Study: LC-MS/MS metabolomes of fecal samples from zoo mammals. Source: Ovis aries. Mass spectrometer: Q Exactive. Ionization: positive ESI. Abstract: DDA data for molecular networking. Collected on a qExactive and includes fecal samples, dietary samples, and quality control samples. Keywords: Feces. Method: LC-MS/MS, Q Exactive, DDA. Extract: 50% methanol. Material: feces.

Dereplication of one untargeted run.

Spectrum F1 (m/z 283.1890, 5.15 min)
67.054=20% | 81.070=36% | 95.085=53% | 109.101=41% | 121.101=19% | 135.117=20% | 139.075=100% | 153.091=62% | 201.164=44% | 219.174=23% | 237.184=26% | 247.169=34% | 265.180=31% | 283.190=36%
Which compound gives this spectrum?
Ion formula C16H27O4+; adduct and structure open.

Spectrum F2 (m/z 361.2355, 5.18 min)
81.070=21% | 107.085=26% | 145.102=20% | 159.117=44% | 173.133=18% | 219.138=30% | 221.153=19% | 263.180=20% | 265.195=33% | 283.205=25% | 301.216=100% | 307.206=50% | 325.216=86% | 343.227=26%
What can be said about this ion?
Ion formula C22H33O4+; adduct and structure open.

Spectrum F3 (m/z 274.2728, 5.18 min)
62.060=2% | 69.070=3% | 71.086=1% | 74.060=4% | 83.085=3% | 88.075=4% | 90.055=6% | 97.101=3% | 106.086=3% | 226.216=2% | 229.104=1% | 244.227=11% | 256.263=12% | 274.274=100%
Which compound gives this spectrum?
C16H36NO2+; most likely C16H35NO2 as [M+H]+. No structure assigned. Likely class: Organonitrogen compounds.
Structure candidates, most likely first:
Lauryldiethanolamine, CCCCCCCCCCCCN(CCO)CCO as [M+H]+, p=30%
Palmitic acid, CCCCCCCCCCCCCCCC(=O)O as [M+NH4]+, p=8%
other, p=62%

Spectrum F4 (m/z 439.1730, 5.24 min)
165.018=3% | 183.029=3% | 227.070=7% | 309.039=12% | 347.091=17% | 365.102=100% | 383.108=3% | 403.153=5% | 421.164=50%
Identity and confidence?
Ion formula C25H27O7+; adduct and structure open.

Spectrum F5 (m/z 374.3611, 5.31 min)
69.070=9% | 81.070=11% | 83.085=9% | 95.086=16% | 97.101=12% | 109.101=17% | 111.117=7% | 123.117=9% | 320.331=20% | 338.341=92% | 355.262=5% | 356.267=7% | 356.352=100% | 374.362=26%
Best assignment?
C22H48NO3+; most likely C22H47NO3 as [M+H]+. No structure assigned.

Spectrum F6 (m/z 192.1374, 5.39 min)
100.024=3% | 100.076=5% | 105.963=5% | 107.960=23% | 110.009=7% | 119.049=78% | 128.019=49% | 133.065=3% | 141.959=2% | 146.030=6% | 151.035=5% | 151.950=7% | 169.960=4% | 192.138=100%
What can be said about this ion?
Ion formula C12H18NO+; adduct and structure open. Likely class: Benzene and substituted derivatives.

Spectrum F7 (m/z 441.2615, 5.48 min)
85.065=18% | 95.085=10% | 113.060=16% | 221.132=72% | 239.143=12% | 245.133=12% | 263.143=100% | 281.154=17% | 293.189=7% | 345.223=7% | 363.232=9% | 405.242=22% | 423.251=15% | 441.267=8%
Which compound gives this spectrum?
Ion formula C27H37O5+; adduct and structure open.

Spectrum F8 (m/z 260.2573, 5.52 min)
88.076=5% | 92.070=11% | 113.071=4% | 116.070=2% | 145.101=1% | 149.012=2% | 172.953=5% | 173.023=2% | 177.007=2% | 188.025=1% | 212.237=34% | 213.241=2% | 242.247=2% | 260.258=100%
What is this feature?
Ion formula C15H34NO2+; adduct and structure open.
Structure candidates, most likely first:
N-(2-hydroxyethyl)-N-methyldodecan-1-amine oxide, CCCCCCCCCCCC[N+](C)([O-])CCO as [M+H]+, p=20%
dodecyl-bis(hydroxymethyl)-methylazanium, CCCCCCCCCCCC[N+](C)(CO)CO as [M]+, p=6%
other, p=74%

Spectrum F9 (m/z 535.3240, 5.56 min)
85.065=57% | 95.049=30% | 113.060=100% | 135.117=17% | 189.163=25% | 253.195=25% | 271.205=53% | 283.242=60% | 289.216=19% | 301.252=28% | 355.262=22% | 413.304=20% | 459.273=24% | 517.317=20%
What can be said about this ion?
C30H47O8+; most likely C30H46O8 as [M+H]+. No structure assigned. Likely class: Steroids and steroid derivatives.

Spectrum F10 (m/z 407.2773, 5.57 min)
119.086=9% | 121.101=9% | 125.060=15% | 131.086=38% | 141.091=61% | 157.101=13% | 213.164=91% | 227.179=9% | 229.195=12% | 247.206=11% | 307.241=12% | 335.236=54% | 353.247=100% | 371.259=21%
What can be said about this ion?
Ion formula C24H39O5+; adduct and structure open. Likely class: Steroids and steroid derivatives.

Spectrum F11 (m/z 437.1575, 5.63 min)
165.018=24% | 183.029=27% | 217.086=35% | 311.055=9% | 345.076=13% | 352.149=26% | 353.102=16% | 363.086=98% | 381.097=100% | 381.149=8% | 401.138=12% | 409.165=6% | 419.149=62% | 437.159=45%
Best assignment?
Ion formula C25H25O7+; adduct and structure open.
Structure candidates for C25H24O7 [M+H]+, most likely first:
CC(C)=CCc1c(O)cc2c(c1O)C(=O)C1(O)c3cc4c(cc3OC1O2)OC(C)(C)C=C4, p=19%
other, p=81%

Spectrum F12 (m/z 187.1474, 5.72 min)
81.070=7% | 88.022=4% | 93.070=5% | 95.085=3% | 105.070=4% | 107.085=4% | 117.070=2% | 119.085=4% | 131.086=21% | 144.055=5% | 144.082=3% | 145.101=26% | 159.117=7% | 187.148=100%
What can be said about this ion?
Ion formula C14H19+; adduct and structure open.
